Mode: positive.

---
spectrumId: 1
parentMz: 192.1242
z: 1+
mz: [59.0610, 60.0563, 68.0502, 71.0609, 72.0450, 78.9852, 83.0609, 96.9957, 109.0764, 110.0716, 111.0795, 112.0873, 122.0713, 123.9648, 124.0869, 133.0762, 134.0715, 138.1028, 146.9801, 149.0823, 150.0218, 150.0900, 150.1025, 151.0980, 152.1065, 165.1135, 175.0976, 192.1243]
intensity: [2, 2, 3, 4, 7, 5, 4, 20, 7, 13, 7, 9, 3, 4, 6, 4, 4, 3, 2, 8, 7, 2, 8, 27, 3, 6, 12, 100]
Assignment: Composition C9H14N5+; not identified further. Confidence 1.00. Observed at 17.3 min.
Assigned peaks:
m/z 59.0610 C2H7N2+
m/z 68.0502 C4H6N+
m/z 71.0609 C3H7N2+
m/z 83.0609 C4H7N2+
m/z 109.0764 C6H9N2+
m/z 110.0716 C5H8N3+
m/z 112.0873 C5H10N3+
m/z 122.0713 C6H8N3+
m/z 124.0869 C6H10N3+
m/z 133.0762 C8H9N2+
m/z 134.0715 C7H8N3+
m/z 138.1028 C7H12N3+
m/z 149.0823 C7H9N4+
m/z 150.1025 C8H12N3+
m/z 151.0980 C7H11N4+
m/z 152.1065 C7H12N4+•
m/z 165.1135 C8H13N4+
m/z 175.0976 C9H11N4+
m/z 192.1243 C9H14N5+ precursor

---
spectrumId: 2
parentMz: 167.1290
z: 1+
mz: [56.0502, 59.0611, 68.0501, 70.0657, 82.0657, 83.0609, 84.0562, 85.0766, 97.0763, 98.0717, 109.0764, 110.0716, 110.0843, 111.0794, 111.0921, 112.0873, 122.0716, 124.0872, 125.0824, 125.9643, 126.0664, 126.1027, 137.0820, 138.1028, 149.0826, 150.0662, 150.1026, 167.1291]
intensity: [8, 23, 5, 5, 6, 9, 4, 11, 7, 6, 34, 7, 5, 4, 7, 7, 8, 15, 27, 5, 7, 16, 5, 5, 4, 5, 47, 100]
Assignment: Composition C8H15N4+; not identified further. Confidence 0.99. Observed at 17.3 min.
Assigned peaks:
m/z 56.0502 C3H6N+
m/z 59.0611 C2H7N2+
m/z 68.0501 C4H6N+
m/z 70.0657 C4H8N+
m/z 82.0657 C5H8N+
m/z 83.0609 C4H7N2+
m/z 84.0562 C3H6N3+
m/z 85.0766 C4H9N2+
m/z 97.0763 C5H9N2+
m/z 98.0717 C4H8N3+
m/z 109.0764 C6H9N2+
m/z 110.0716 C5H8N3+
m/z 111.0921 C6H11N2+
m/z 112.0873 C5H10N3+
m/z 122.0716 C6H8N3+
m/z 124.0872 C6H10N3+
m/z 125.0824 C5H9N4+
m/z 126.1027 C6H12N3+
m/z 137.0820 C6H9N4+
m/z 138.1028 C7H12N3+
m/z 150.1026 C8H12N3+
m/z 167.1291 C8H15N4+ precursor

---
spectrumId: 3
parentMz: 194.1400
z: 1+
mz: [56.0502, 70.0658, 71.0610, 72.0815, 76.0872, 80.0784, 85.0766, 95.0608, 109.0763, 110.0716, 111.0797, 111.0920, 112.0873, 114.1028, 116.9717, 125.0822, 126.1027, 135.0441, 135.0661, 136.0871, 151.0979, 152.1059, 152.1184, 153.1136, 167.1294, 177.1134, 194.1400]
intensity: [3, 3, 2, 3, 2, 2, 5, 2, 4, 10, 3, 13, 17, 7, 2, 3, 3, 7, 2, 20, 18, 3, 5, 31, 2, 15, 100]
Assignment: Composition C9H16N5+; not identified further. Confidence 1.00. Observed at 17.4 min.
Assigned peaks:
m/z 56.0502 C3H6N+
m/z 70.0658 C4H8N+
m/z 71.0610 C3H7N2+
m/z 72.0815 C4H10N+
m/z 85.0766 C4H9N2+
m/z 95.0608 C5H7N2+
m/z 109.0763 C6H9N2+
m/z 110.0716 C5H8N3+
m/z 111.0920 C6H11N2+
m/z 112.0873 C5H10N3+
m/z 114.1028 C5H12N3+
m/z 125.0822 C5H9N4+
m/z 126.1027 C6H12N3+
m/z 135.0661 C6H7N4+
m/z 136.0871 C7H10N3+
m/z 151.0979 C7H11N4+
m/z 152.1059 C7H12N4+•
m/z 152.1184 C8H14N3+
m/z 153.1136 C7H13N4+
m/z 167.1294 C8H15N4+
m/z 194.1400 C9H16N5+ precursor

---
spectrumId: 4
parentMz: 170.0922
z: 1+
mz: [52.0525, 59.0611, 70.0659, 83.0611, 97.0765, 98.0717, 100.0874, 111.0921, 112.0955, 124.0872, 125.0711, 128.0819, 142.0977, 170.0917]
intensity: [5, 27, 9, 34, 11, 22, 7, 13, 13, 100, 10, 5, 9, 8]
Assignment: Composition C7H12N3O2+; not identified further. Confidence 1.00. Observed at 17.4 min.
Assigned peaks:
m/z 59.0611 C2H7N2+
m/z 70.0659 C4H8N+
m/z 83.0611 C4H7N2+
m/z 97.0765 C5H9N2+
m/z 98.0717 C4H8N3+
m/z 100.0874 C4H10N3+
m/z 111.0921 C6H11N2+
m/z 124.0872 C6H10N3+
m/z 125.0711 C6H9N2O+
m/z 128.0819 C5H10N3O+
m/z 142.0977 C6H12N3O+
m/z 170.0917 C7H12N3O2+ precursor

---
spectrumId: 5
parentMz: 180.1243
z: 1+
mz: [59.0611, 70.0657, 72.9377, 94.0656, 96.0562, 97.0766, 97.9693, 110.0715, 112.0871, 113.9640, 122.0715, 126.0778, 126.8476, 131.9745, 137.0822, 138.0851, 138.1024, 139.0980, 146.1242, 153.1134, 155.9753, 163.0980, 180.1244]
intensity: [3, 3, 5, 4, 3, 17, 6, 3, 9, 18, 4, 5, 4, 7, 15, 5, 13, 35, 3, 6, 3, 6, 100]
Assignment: Composition C8H14N5+; not identified further. Confidence 1.00. Observed at 17.4 min.
Assigned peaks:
m/z 59.0611 C2H7N2+
m/z 70.0657 C4H8N+
m/z 94.0656 C6H8N+
m/z 96.0562 C4H6N3+
m/z 97.0766 C5H9N2+
m/z 110.0715 C5H8N3+
m/z 112.0871 C5H10N3+
m/z 122.0715 C6H8N3+
m/z 137.0822 C6H9N4+
m/z 138.1024 C7H12N3+
m/z 139.0980 C6H11N4+
m/z 153.1134 C7H13N4+
m/z 163.0980 C8H11N4+
m/z 180.1244 C8H14N5+ precursor

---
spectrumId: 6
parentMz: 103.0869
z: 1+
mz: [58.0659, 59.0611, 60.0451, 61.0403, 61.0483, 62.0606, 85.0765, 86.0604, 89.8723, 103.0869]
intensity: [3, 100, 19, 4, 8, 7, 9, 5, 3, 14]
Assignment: Ion C4H11N2O+, likely [M+H]+ of C4H10N2O; structure open. Confidence 0.90. Observed at 17.4 min.
Possible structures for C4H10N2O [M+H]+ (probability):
2,5-dimethyl-1,3,4-oxadiazolidine, CC1NNC(C)O1 0.09
3,5-dimethyl-1,2,4-oxadiazolidine, CC1NOC(C)N1 0.03
something else 0.88
Assigned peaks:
m/z 59.0611 C2H7N2+
m/z 60.0451 C2H6NO+
m/z 62.0606 C2H8NO+
m/z 85.0765 C4H9N2+
m/z 86.0604 C4H8NO+
m/z 103.0869 C4H11N2O+ precursor

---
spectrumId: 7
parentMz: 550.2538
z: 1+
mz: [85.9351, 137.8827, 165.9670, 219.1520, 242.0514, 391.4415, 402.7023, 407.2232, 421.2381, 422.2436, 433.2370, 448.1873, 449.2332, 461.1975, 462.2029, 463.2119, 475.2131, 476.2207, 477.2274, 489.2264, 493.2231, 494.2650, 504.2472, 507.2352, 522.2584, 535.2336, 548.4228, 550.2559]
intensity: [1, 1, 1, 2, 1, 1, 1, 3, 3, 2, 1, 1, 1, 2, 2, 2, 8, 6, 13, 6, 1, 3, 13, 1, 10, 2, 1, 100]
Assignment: No confident match or formula. Observed at 17.4 min.

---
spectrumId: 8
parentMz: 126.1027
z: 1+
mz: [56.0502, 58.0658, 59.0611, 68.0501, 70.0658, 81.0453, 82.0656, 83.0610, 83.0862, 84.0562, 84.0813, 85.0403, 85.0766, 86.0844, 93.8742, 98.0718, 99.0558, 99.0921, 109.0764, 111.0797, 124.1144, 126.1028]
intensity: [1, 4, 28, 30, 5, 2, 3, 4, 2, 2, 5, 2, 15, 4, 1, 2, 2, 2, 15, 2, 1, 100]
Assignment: Composition C6H12N3+; not identified further. Confidence 1.00. Observed at 17.4 min.
Assigned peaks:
m/z 56.0502 C3H6N+
m/z 58.0658 C3H8N+
m/z 59.0611 C2H7N2+
m/z 68.0501 C4H6N+
m/z 70.0658 C4H8N+
m/z 81.0453 C4H5N2+
m/z 82.0656 C5H8N+
m/z 83.0610 C4H7N2+
m/z 84.0562 C3H6N3+
m/z 84.0813 C5H10N+
m/z 85.0766 C4H9N2+
m/z 98.0718 C4H8N3+
m/z 99.0921 C5H11N2+
m/z 109.0764 C6H9N2+
m/z 126.1028 C6H12N3+ precursor

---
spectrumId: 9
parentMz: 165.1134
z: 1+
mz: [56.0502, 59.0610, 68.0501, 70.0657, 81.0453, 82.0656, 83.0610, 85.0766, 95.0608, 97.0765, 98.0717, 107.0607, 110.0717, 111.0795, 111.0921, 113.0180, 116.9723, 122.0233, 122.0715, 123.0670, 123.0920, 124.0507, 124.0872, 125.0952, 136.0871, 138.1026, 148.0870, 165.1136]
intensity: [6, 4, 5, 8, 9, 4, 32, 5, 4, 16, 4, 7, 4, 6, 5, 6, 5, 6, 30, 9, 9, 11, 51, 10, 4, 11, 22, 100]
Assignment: Composition C8H13N4+; not identified further. Confidence 1.00. Observed at 17.4 min.
Assigned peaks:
m/z 56.0502 C3H6N+
m/z 59.0610 C2H7N2+
m/z 68.0501 C4H6N+
m/z 70.0657 C4H8N+
m/z 81.0453 C4H5N2+
m/z 82.0656 C5H8N+
m/z 83.0610 C4H7N2+
m/z 85.0766 C4H9N2+
m/z 95.0608 C5H7N2+
m/z 97.0765 C5H9N2+
m/z 98.0717 C4H8N3+
m/z 107.0607 C6H7N2+
m/z 110.0717 C5H8N3+
m/z 111.0921 C6H11N2+
m/z 122.0715 C6H8N3+
m/z 123.0670 C5H7N4+
m/z 123.0920 C7H11N2+
m/z 124.0872 C6H10N3+
m/z 136.0871 C7H10N3+
m/z 138.1026 C7H12N3+
m/z 148.0870 C8H10N3+
m/z 165.1136 C8H13N4+ precursor

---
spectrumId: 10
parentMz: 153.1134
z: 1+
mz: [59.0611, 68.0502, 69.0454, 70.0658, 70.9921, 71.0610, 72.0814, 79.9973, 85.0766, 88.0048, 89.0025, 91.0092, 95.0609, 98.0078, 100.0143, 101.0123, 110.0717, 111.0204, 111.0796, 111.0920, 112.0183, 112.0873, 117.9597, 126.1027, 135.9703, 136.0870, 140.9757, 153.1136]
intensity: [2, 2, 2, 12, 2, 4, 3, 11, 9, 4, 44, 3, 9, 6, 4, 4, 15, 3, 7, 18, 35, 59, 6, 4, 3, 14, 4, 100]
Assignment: Composition C7H13N4+; not identified further. Confidence 0.97. Observed at 17.4 min.
Assigned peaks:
m/z 70.0658 C4H8N+
m/z 71.0610 C3H7N2+
m/z 72.0814 C4H10N+
m/z 85.0766 C4H9N2+
m/z 95.0609 C5H7N2+
m/z 110.0717 C5H8N3+
m/z 111.0920 C6H11N2+
m/z 112.0873 C5H10N3+
m/z 126.1027 C6H12N3+
m/z 136.0870 C7H10N3+
m/z 153.1136 C7H13N4+ precursor

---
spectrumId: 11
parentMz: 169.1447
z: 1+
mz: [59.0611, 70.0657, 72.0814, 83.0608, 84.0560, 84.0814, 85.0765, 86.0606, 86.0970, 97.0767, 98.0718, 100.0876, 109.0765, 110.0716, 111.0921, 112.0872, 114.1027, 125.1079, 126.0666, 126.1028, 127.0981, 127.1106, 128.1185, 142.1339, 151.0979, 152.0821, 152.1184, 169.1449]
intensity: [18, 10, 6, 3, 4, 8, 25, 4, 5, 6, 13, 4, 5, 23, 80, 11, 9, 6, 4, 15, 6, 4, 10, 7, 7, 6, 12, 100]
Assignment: Composition C8H17N4+; not identified further. Confidence 0.99. Observed at 17.4 min.
Assigned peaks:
m/z 59.0611 C2H7N2+
m/z 70.0657 C4H8N+
m/z 72.0814 C4H10N+
m/z 83.0608 C4H7N2+
m/z 84.0560 C3H6N3+
m/z 84.0814 C5H10N+
m/z 85.0765 C4H9N2+
m/z 86.0970 C5H12N+
m/z 97.0767 C5H9N2+
m/z 98.0718 C4H8N3+
m/z 100.0876 C4H10N3+
m/z 109.0765 C6H9N2+
m/z 110.0716 C5H8N3+
m/z 111.0921 C6H11N2+
m/z 112.0872 C5H10N3+
m/z 114.1027 C5H12N3+
m/z 125.1079 C7H13N2+
m/z 126.1028 C6H12N3+
m/z 127.0981 C5H11N4+
m/z 128.1185 C6H14N3+
m/z 142.1339 C7H16N3+
m/z 152.1184 C8H14N3+
m/z 169.1449 C8H17N4+ precursor

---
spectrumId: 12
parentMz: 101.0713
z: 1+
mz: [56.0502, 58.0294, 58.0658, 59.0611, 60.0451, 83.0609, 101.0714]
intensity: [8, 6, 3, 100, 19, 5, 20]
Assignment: Composition C4H9N2O+; not identified further. Confidence 0.95. Observed at 17.4 min.
Assigned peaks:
m/z 56.0502 C3H6N+
m/z 58.0294 C2H4NO+
m/z 59.0611 C2H7N2+
m/z 60.0451 C2H6NO+
m/z 83.0609 C4H7N2+
m/z 101.0714 C4H9N2O+ precursor

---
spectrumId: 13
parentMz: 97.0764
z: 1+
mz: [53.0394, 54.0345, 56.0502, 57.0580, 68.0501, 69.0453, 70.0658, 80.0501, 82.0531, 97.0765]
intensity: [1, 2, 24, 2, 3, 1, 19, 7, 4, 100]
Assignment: Composition C5H9N2+; not identified further. Confidence 1.00. Observed at 17.4 min.
Assigned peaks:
m/z 54.0345 C3H4N+
m/z 56.0502 C3H6N+
m/z 68.0501 C4H6N+
m/z 70.0658 C4H8N+
m/z 80.0501 C5H6N+
m/z 97.0765 C5H9N2+ precursor

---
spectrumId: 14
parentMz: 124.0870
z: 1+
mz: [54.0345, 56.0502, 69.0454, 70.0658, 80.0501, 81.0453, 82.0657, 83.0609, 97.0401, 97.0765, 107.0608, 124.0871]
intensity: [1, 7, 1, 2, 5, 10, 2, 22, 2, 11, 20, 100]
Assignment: Composition C6H10N3+; not identified further. Confidence 1.00. Observed at 17.4 min.
Assigned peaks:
m/z 54.0345 C3H4N+
m/z 56.0502 C3H6N+
m/z 69.0454 C3H5N2+
m/z 70.0658 C4H8N+
m/z 80.0501 C5H6N+
m/z 81.0453 C4H5N2+
m/z 82.0657 C5H8N+
m/z 83.0609 C4H7N2+
m/z 97.0765 C5H9N2+
m/z 107.0608 C6H7N2+
m/z 124.0871 C6H10N3+ precursor

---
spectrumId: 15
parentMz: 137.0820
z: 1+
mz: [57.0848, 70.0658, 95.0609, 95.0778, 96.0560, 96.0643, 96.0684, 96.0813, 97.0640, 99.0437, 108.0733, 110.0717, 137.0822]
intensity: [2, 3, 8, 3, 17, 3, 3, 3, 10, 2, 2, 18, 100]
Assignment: Composition C6H9N4+; not identified further. Confidence 1.00. Observed at 17.4 min.
Assigned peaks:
m/z 70.0658 C4H8N+
m/z 95.0609 C5H7N2+
m/z 96.0560 C4H6N3+
m/z 110.0717 C5H8N3+
m/z 137.0822 C6H9N4+ precursor

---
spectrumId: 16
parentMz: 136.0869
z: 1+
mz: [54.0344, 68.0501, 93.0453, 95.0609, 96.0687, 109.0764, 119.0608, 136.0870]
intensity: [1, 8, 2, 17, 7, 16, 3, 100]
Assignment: Composition C7H10N3+; not identified further. Possibly formed in the source. Confidence 1.00. Observed at 17.5 min.
Assigned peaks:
m/z 54.0344 C3H4N+
m/z 68.0501 C4H6N+
m/z 93.0453 C5H5N2+
m/z 95.0609 C5H7N2+
m/z 109.0764 C6H9N2+
m/z 119.0608 C7H7N2+
m/z 136.0870 C7H10N3+ precursor

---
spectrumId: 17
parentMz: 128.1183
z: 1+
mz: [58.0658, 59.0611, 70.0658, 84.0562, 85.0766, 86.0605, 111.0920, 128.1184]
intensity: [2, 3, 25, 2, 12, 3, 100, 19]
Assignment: Composition C6H14N3+; not identified further. Confidence 1.00. Observed at 17.5 min.
Possible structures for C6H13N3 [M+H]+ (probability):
(2-methyl-1,4,5,6-tetrahydropyrimidin-6-yl)methanamine, CC1=NCCC(CN)N1 0.06
3-(3-aminopropylamino)propanenitrile, N#CCCNCCCN 0.06
something else 0.88
Assigned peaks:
m/z 70.0658 C4H8N+
m/z 85.0766 C4H9N2+
m/z 111.0920 C6H11N2+
m/z 128.1184 C6H14N3+ precursor

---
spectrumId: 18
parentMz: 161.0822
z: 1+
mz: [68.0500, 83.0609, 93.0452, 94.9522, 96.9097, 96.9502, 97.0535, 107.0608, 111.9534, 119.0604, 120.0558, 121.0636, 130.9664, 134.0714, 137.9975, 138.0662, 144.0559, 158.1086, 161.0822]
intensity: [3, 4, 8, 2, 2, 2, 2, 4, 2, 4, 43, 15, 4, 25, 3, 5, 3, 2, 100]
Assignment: Composition C8H9N4+; not identified further. Confidence 1.00. Observed at 17.5 min.
Assigned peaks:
m/z 68.0500 C4H6N+
m/z 83.0609 C4H7N2+
m/z 93.0452 C5H5N2+
m/z 107.0608 C6H7N2+
m/z 119.0604 C7H7N2+
m/z 120.0558 C6H6N3+
m/z 121.0636 C6H7N3+•
m/z 134.0714 C7H8N3+
m/z 144.0559 C8H6N3+
m/z 161.0822 C8H9N4+ precursor

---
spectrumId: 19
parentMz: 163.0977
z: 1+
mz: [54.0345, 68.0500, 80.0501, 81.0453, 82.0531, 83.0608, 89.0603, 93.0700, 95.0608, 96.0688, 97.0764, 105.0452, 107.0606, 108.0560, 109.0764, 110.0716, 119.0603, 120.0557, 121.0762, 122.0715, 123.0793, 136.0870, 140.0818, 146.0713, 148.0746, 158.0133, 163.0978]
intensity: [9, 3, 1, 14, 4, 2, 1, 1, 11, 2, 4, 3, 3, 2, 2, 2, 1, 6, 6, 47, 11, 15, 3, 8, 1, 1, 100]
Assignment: Composition C8H11N4+; not identified further. Confidence 1.00. Observed at 17.5 min.
Assigned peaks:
m/z 54.0345 C3H4N+
m/z 68.0500 C4H6N+
m/z 81.0453 C4H5N2+
m/z 83.0608 C4H7N2+
m/z 95.0608 C5H7N2+
m/z 97.0764 C5H9N2+
m/z 105.0452 C6H5N2+
m/z 107.0606 C6H7N2+
m/z 108.0560 C5H6N3+
m/z 109.0764 C6H9N2+
m/z 110.0716 C5H8N3+
m/z 120.0557 C6H6N3+
m/z 121.0762 C7H9N2+
m/z 122.0715 C6H8N3+
m/z 123.0793 C6H9N3+•
m/z 136.0870 C7H10N3+
m/z 146.0713 C8H8N3+
m/z 163.0978 C8H11N4+ precursor

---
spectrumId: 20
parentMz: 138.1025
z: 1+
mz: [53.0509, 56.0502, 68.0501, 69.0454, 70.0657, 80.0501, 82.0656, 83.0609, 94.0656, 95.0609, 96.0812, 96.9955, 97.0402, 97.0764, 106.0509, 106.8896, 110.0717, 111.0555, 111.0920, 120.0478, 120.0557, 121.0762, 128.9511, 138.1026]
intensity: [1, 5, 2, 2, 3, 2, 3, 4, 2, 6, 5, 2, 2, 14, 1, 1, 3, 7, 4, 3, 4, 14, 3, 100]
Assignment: Composition C7H12N3+; not identified further. Confidence 1.00. Observed at 17.5 min.
Assigned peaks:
m/z 56.0502 C3H6N+
m/z 68.0501 C4H6N+
m/z 69.0454 C3H5N2+
m/z 70.0657 C4H8N+
m/z 80.0501 C5H6N+
m/z 82.0656 C5H8N+
m/z 83.0609 C4H7N2+
m/z 94.0656 C6H8N+
m/z 95.0609 C5H7N2+
m/z 96.0812 C6H10N+
m/z 97.0764 C5H9N2+
m/z 110.0717 C5H8N3+
m/z 111.0920 C6H11N2+
m/z 121.0762 C7H9N2+
m/z 138.1026 C7H12N3+ precursor

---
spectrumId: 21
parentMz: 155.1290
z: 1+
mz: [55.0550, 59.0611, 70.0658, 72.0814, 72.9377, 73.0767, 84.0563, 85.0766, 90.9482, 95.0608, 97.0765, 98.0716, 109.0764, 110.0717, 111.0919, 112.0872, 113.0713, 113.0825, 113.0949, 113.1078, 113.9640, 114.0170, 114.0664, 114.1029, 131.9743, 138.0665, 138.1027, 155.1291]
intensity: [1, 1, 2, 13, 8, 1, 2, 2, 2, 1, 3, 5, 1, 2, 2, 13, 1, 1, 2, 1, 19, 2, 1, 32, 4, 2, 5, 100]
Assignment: Composition C7H15N4+; not identified further. Confidence 0.99. Observed at 17.5 min.
Assigned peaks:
m/z 70.0658 C4H8N+
m/z 72.0814 C4H10N+
m/z 84.0563 C3H6N3+
m/z 85.0766 C4H9N2+
m/z 97.0765 C5H9N2+
m/z 98.0716 C4H8N3+
m/z 110.0717 C5H8N3+
m/z 111.0919 C6H11N2+
m/z 112.0872 C5H10N3+
m/z 114.1029 C5H12N3+
m/z 138.1027 C7H12N3+
m/z 155.1291 C7H15N4+ precursor

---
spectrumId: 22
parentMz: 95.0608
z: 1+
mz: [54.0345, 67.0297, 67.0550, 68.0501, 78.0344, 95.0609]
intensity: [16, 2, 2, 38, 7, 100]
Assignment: Composition C5H7N2+; not identified further. Likely class: Organonitrogen compounds. Confidence 1.00. Observed at 17.5 min.
Assigned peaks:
m/z 54.0345 C3H4N+
m/z 67.0297 C3H3N2+
m/z 68.0501 C4H6N+
m/z 78.0344 C5H4N+
m/z 95.0609 C5H7N2+ precursor

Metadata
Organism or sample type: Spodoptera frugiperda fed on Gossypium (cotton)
Instrument: Q Exactive
Preparation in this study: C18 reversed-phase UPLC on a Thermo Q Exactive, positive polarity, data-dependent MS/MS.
Material: larval midgut content
Method: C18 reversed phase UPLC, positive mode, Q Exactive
Data set: Massive Cotton pos gutcontent faeces
